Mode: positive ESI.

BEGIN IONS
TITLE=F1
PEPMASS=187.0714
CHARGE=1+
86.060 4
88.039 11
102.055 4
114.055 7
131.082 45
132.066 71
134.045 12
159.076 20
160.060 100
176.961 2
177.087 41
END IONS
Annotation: The ion is C7H11N2O4+. Class: Carboxylic acids and derivatives. Confidence 0.92.
Chance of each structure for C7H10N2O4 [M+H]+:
2-[carboxymethyl(1-cyanoethyl)amino]acetic acid, CC(C#N)N(CC(=O)O)CC(=O)O 19%
not listed 81%
Fragment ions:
86.060 C4H8NO+
88.039 C3H6NO2+ (C4H5NO2 lost)
114.055 C5H8NO2+ (C2H3NO2 lost)
131.082 C5H11N2O2+ (C2O2 lost)
132.066 C5H10NO3+ (C2HNO lost)
134.045 C4H8NO4+ (C3H3N lost)
159.076 C6H11N2O3+ (CO lost)
160.060 C6H10NO4+ (HCN lost)

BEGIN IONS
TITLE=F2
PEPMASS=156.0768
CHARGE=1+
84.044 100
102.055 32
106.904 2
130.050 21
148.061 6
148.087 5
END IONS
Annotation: The ion is C6H10N3O2+. Confidence 0.97.
Fragment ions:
84.044 C4H6NO+ (C2H4N2O lost)
102.055 C4H8NO2+ (C2H2N2 lost)

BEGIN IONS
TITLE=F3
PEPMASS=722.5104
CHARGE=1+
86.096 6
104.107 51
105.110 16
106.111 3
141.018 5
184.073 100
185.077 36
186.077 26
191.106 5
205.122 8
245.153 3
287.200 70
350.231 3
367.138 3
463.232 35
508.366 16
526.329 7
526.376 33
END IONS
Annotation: The ion is C41H73NO7P+. Class: Glycerophospholipids. Confidence 0.99.
Fragment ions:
86.096 C5H12N+
104.107 C5H14NO+
141.018 C6H5O4+
184.073 C5H15NO4P+
191.106 C12H15O2+
205.122 C13H17O2+
287.200 C19H27O2+
526.329 C28H49NO6P+

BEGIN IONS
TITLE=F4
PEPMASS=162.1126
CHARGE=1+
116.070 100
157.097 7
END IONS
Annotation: The ion is C7H16NO3+. Confidence 0.99.
Fragment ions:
116.070 C5H10NO2+ (C2H6O lost)

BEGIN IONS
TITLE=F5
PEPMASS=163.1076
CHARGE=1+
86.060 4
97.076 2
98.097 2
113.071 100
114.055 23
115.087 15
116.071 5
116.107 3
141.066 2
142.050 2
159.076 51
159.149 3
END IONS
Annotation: The ion is C6H15N2O3+. Confidence 0.96.
Fragment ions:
113.071 C5H9N2O+ (CH6O2 lost)
114.055 C5H8NO2+ (CH7NO lost)
115.087 C5H11N2O+ (CH4O2 lost)
116.071 C5H10NO2+ (CH5NO lost)

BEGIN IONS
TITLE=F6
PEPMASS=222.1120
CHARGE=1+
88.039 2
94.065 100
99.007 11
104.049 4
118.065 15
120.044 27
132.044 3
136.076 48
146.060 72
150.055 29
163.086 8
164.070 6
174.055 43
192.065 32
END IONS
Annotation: C12H16NO3+; most likely C12H15NO3 as [M+H]+. No structure assigned. Confidence 0.83.
Fragment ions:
94.065 C6H8N+
99.007 C4H3O3+
104.049 C7H6N+
118.065 C8H8N+
120.044 C7H6NO+
136.076 C8H10NO+ (C4H6O2 lost)
146.060 C9H8NO+ (C3H8O2 lost)
150.055 C8H8NO2+ (C4H8O lost)
164.070 C9H10NO2+ (C3H6O lost)
174.055 C10H8NO2+ (C2H8O lost)
192.065 C10H10NO3+ (C2H6 lost)

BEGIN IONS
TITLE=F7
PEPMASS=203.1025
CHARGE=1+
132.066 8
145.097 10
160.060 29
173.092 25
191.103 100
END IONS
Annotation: The ion is C8H15N2O4+. Confidence 0.92.
Fragment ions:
132.066 C5H10NO3+ (C3H5NO lost)
145.097 C6H13N2O2+ (C2H2O2 lost)
160.060 C6H10NO4+ (C2H5N lost)
173.092 C7H13N2O3+ (CH2O lost)

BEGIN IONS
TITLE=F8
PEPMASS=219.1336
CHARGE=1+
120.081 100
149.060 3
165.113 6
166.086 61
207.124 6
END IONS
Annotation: The ion is C9H19N2O4+. Confidence 0.97.
Fragment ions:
120.081 C8H10N+ (CH9NO4 lost)
166.086 C9H12NO2+ (2 H2O + NH3 lost)

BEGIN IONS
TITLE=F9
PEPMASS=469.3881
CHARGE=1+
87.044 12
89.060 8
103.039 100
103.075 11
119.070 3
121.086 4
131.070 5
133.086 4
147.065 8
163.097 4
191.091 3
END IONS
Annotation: Best formula C28H52O5 as [M+H]+; not identified further.
Fragment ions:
87.044 C4H7O2+
103.039 C4H7O3+
103.075 C5H11O2+
131.070 C6H11O3+
147.065 C6H11O4+

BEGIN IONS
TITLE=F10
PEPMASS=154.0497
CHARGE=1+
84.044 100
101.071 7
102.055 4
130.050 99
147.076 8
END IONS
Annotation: The ion is C7H8NO3+. Confidence 0.90.
Fragment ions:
84.044 C4H6NO+ (C3H2O2 lost)

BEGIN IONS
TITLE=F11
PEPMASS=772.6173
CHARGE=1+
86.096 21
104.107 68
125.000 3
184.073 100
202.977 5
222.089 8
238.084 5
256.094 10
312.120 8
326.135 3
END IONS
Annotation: Lipid: PC O-36:2 (C44H86NO7P, [M+H]+).
Fragment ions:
86.096 C5H12N+
104.107 C5H14NO+
184.073 C5H15NO4P+
222.089 C8H17NO4P+
238.084 C8H17NO5P+
256.094 C8H19NO6P+
312.120 C11H23NO7P+

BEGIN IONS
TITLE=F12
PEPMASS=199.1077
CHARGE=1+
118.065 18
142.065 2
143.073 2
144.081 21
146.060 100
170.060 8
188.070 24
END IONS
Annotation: The ion is C9H15N2O3+. Confidence 0.93.
Fragment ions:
118.065 C8H8N+ (CH7NO3 lost)
146.060 C9H8NO+ (2 H2O + NH3 lost)

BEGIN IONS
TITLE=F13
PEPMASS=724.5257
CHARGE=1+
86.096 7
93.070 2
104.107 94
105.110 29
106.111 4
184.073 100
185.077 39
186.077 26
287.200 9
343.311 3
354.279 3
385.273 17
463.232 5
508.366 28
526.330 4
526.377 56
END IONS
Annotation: Tentative composition C41H75NO7P+. Class: Glycerophospholipids. Confidence 0.80.
Fragment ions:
86.096 C5H12N+
104.107 C5H14NO+
184.073 C5H15NO4P+
287.200 C19H27O2+
526.330 C28H49NO6P+

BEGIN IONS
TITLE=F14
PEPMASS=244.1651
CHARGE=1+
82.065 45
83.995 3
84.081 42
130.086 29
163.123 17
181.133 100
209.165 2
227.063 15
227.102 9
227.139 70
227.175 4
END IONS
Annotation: The ion is C11H22N3O3+. Class: Carboxylic acids and derivatives. Confidence 0.92.
Chance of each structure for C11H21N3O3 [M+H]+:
NC(CCCCNN1CCCC1C=O)C(=O)O (in silico) 20%
not listed 80%
Fragment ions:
82.065 C5H8N+
84.081 C5H10N+
130.086 C6H12NO2+
163.123 C10H15N2+ (CH7NO3 lost)
181.133 C10H17N2O+ (CH5NO2 lost)
227.139 C11H19N2O3+ (NH3 lost)

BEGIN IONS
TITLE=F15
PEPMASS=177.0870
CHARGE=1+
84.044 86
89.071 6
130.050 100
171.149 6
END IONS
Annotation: C6H13N2O4+; most likely C6H12N2O4 as [M+H]+. No structure assigned. Confidence 0.93.
Chance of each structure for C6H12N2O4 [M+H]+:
2-(aminomethylamino)pentanedioic acid, NCNC(CCC(=O)O)C(=O)O 10%
not listed 90%
Fragment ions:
84.044 C4H6NO+ (C2H7NO3 lost)
89.071 C3H9N2O+ (C3H4O3 lost)
130.050 C5H8NO3+ (CH5NO lost)

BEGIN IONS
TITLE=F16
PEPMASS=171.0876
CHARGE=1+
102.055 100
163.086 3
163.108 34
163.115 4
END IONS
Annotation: The ion is C6H11N4O2+. Confidence 0.99.
Fragment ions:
102.055 C4H8NO2+ (C2H3N3 lost)

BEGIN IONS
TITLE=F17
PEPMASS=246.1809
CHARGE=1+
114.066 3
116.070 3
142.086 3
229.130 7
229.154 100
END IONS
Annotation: Tentative composition C11H24N3O3+. Confidence 0.85.
Fragment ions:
229.154 C11H21N2O3+ (NH3 lost)

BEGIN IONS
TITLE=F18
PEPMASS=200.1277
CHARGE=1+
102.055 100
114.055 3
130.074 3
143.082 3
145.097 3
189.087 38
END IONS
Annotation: The ion is C10H18NO3+. Confidence 0.96.
Chance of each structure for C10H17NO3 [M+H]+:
C6-homoserine lactone, CCCCCC(=O)NC1CCOC1=O 23%
not listed 77%
Fragment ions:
102.055 C4H8NO2+ (C6H10O lost)

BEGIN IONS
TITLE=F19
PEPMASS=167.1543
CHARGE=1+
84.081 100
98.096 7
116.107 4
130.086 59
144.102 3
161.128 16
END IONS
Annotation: The ion is C10H19N2+. Confidence 0.96.
Fragment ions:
84.081 C5H10N+ (C5H9N lost)
98.096 C6H12N+ (C4H7N lost)
